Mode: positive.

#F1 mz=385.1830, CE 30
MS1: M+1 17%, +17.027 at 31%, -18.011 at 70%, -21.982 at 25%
88.112  623, 97.065  999 C6H9O+, 109.064  739 C7H9O+, 123.042  706 C5H8NaO2+, 137.057  916 C6H10NaO2+, 233.274  731, 381.138  646
Which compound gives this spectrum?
C17H30NaO8+; most likely C17H30O8 as [M+Na]+. No structure assigned. Another ion of the same compound would help confirm this. RT = 26.8 min

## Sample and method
Species: Caenorhabditis elegans
Instrument: Thermo Orbitrap ID-X Tribrid
Medium: NGM plates with OP50, 51 mM NaCl
Time: day 1 adult
Material: whole worms (day 1 adults)
Method: positive mode lipidomics, C18
Genotype: osm-8(dr170) mutant
Run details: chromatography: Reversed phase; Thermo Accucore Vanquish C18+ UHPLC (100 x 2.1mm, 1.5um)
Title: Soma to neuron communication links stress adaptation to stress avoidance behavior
